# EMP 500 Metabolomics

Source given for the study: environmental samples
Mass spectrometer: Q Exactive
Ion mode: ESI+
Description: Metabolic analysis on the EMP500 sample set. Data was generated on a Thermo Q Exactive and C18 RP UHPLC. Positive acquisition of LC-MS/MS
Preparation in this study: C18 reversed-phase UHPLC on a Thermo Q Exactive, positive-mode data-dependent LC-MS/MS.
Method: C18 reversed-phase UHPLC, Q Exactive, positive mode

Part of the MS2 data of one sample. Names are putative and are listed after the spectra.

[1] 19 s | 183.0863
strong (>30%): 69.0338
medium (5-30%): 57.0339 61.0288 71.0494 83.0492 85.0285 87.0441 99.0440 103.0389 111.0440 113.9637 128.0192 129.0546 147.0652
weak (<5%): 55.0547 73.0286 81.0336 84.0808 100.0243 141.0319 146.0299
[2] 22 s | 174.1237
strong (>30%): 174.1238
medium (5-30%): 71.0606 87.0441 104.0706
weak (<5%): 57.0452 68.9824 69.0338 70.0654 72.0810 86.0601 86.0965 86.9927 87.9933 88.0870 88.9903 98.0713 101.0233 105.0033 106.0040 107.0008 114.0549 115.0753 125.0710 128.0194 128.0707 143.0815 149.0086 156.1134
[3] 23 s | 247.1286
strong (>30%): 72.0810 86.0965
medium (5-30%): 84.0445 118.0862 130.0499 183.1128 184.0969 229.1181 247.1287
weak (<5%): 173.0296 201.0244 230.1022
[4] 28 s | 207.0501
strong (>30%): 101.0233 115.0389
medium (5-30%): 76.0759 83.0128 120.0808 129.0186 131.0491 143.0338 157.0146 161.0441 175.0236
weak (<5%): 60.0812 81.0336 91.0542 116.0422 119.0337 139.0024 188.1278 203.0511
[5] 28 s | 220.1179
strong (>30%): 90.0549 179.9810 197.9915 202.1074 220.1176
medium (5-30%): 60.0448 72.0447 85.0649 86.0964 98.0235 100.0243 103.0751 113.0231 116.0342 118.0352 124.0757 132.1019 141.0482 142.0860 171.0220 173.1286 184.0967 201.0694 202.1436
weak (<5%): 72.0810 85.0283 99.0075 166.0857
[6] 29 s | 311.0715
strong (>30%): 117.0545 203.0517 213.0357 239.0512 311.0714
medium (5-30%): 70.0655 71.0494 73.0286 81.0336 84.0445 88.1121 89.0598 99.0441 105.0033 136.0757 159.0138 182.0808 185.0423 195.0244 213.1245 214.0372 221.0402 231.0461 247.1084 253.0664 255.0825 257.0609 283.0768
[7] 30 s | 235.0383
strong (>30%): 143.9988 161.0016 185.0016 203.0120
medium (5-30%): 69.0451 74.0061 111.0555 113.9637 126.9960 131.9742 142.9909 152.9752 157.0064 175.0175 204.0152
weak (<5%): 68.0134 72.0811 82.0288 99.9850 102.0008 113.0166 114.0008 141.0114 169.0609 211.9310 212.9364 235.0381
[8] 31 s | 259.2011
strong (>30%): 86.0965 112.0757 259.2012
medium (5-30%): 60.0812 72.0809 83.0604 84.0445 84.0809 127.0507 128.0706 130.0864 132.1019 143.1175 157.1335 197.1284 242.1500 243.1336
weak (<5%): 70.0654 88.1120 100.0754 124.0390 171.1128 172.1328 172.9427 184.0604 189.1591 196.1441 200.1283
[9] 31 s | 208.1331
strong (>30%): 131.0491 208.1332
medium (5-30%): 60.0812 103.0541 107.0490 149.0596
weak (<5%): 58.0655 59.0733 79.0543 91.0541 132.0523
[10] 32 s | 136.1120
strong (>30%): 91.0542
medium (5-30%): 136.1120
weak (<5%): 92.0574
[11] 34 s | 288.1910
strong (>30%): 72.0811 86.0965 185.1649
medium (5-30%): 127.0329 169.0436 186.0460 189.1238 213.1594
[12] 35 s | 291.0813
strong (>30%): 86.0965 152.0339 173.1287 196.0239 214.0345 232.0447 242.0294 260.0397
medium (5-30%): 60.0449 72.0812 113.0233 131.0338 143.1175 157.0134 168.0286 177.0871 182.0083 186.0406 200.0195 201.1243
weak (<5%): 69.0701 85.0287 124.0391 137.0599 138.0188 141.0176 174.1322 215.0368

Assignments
1 (183.0863): Formula C6H14O6, ion [M+H]+. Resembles Mannitol (OCC(O)C(O)C(O)C(O)CO) but not peak for peak; possibly an isomer.
Peaks:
55.0547 C4H7+
57.0339 C3H5O+
61.0288 C2H5O2+
69.0338 C4H5O+
71.0494 C4H7O+
73.0286 C3H5O2+
81.0336 C5H5O+
83.0492 C5H7O+
85.0285 C4H5O2+
87.0441 C4H7O2+
99.0440 C5H7O2+
103.0389 C4H7O3+
111.0440 C6H7O2+
129.0546 C6H9O3+
147.0652 C6H11O4+
2 (174.1237): Ion C7H16N3O2+, likely [M+H]+ of C7H15N3O2; structure open.
Candidates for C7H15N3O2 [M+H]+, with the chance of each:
CN=C(NC)NCCCC(=O)O (in silico), p=0.21
not listed, p=0.79
Peaks:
57.0452 C2H5N2+
69.0338 C4H5O+
70.0654 C4H8N+
71.0606 C3H7N2+
72.0810 C4H10N+
86.0601 C4H8NO+
86.0965 C5H12N+
87.0441 C4H7O2+
88.0870 C3H10N3+
98.0713 C4H8N3+
104.0706 C4H10NO2+
114.0549 C5H8NO2+
115.0753 C6H11O2+
125.0710 C6H9N2O+
128.0707 C6H10NO2+
143.0815 C6H11N2O2+
156.1134 C7H14N3O+
174.1238 precursor
3 (247.1286): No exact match. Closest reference: gamma-Glutamylleucine, CC(C)CC(N=C(O)CCC(N)C(=O)O)C(=O)O ([M+H]+ 261.1445), shifted by -14.0157 (-CH2). (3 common, 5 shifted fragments) Formula C10H18N2O5, [M+H]+. Treat the relationship as a lead only.
Peaks:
72.0810 C4H10N+
84.0445 C4H6NO+
86.0965 C5H12N+
118.0862 C5H12NO2+
130.0499 C5H8NO3+
184.0969 C9H14NO3+
229.1181 C10H17N2O4+
230.1022 C10H16NO5+
247.1287 precursor
4 (207.0501): Ion C7H11O7+, likely [M+H]+ of C7H10O7; structure open.
Peaks:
81.0336 C5H5O+
83.0128 C4H3O2+
101.0233 C4H5O3+
115.0389 C5H7O3+
119.0337 C4H7O4+
129.0186 C5H5O4+
143.0338 C6H7O4+
161.0441 C6H9O5+
175.0236 C6H7O6+
5 (220.1179): Ion C9H18NO5+, likely [M+H]+ of C9H17NO5; structure open.
Candidates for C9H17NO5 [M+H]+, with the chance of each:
pantothenic acid, CC(C)(CO)C(O)C(=O)NCCC(=O)O, p=0.17
CC(C)(CO)C(O)C(=O)OCCC(N)=O, p=0.04
not listed, p=0.79
Peaks:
60.0448 C2H6NO+
72.0447 C3H6NO+
72.0810 C4H10N+
85.0283 C4H5O2+
85.0649 C5H9O+
86.0964 C5H12N+
90.0549 C3H8NO2+
98.0235 C4H4NO2+
99.0075 C4H3O3+
103.0751 C5H11O2+
113.0231 C5H5O3+
116.0342 C4H6NO3+
124.0757 C7H10NO+
132.1019 C6H14NO2+
142.0860 C7H12NO2+
166.0857 C9H12NO2+
184.0967 C9H14NO3+
202.1074 C9H16NO4+
220.1176 precursor
6 (311.0715): Formula C9H14N2O10 ([M+H]+), rings plus double bonds: 4. No structure assigned.
Peaks:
70.0655 C4H8N+
71.0494 C4H7O+
73.0286 C3H5O2+
81.0336 C5H5O+
84.0445 C4H6NO+
89.0598 C4H9O2+
99.0441 C5H7O2+
117.0545 C5H9O3+
136.0757 C8H10NO+
159.0138 C2H7O8+
195.0244 C4H7N2O7+
203.0517 C3H11N2O8+
213.0357 C4H9N2O8+
221.0402 C6H9N2O7+
231.0461 C4H11N2O9+
239.0512 C6H11N2O8+
253.0664 C7H13N2O8+
255.0825 C7H15N2O8+
257.0609 C6H13N2O9+
283.0768 C8H15N2O9+
311.0714 precursor
7 (235.0383): Ion formula probably C7H11N2O5S+.
Peaks:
68.0134 C3H2NO+
69.0451 C3H5N2+
74.0061 C2H4NS+
82.0288 C4H4NO+
99.9850 C3H2NOS+
102.0008 C3H4NOS+
111.0555 C5H7N2O+
113.0166 C4H5N2S+
113.9637 C3NO2S+
126.9960 C4H3N2OS+
131.9742 C3H2NO3S+
142.9909 C4H3N2O2S+
143.9988 C4H4N2O2S+•
157.0064 C5H5N2O2S+
161.0016 C4H5N2O3S+
169.0609 C7H9N2O3+
175.0175 C5H7N2O3S+
185.0016 C6H5N2O3S+
203.0120 C6H7N2O4S+
235.0381 precursor
8 (259.2011): Composition C13H27N2O3+; not identified further.
Peaks:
60.0812 C3H10N+
72.0809 C4H10N+
83.0604 C4H7N2+
84.0445 C4H6NO+
84.0809 C5H10N+
86.0965 C5H12N+
88.1120 C5H14N+
100.0754 C5H10NO+
112.0757 C6H10NO+
127.0507 C5H7N2O2+
128.0706 C6H10NO2+
130.0864 C6H12NO2+
132.1019 C6H14NO2+
143.1175 C7H15N2O+
157.1335 C8H17N2O+
171.1128 C8H15N2O2+
172.1328 C9H18NO2+
189.1591 C9H21N2O2+
197.1284 C10H17N2O2+
259.2012 precursor
9 (208.1331): Level 3: C12H17NO2 | [M+H]+ | Phenylalanine betaine or isomer | C[N+](C)(C)C(Cc1ccccc1)C(=O)[O-].
Peaks:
60.0812 C3H10N+
107.0490 C7H7O+
131.0491 C9H7O+
149.0596 C9H9O2+
208.1332 precursor
10 (136.1120): Composition C9H14N+; not identified further. Class: Benzene and substituted derivatives.
Peaks:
91.0542 C7H7+
136.1120 precursor
11 (288.1910): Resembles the [M+H]+ spectrum of Leucylvaline (CC(C)CC(N)C(=O)NC(C(=O)O)C(C)C, m/z 231.1703); the precursor differs by +C2H3NO. 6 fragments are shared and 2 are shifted. That gives C13H25N3O4 ([M+H]+). Treat the relationship as a lead only.
Peaks:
72.0811 C4H10N+
86.0965 C5H12N+
185.1649 C10H21N2O+
189.1238 C8H17N2O3+
12 (291.0813): Composition C10H15N2O8+; not identified further.
Peaks:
60.0449 C2H6NO+
72.0812 C4H10N+
86.0965 C5H12N+
113.0233 C5H5O3+
131.0338 C5H7O4+
138.0188 C6H4NO3+
141.0176 C6H5O4+
152.0339 C7H6NO3+
157.0134 C6H5O5+
168.0286 C7H6NO4+
177.0871 C6H13N2O4+
182.0083 C7H4NO5+
186.0406 C7H8NO5+
196.0239 C8H6NO5+
200.0195 C7H6NO6+
214.0345 C8H8NO6+
232.0447 C8H10NO7+
242.0294 C9H8NO7+
260.0397 C9H10NO8+
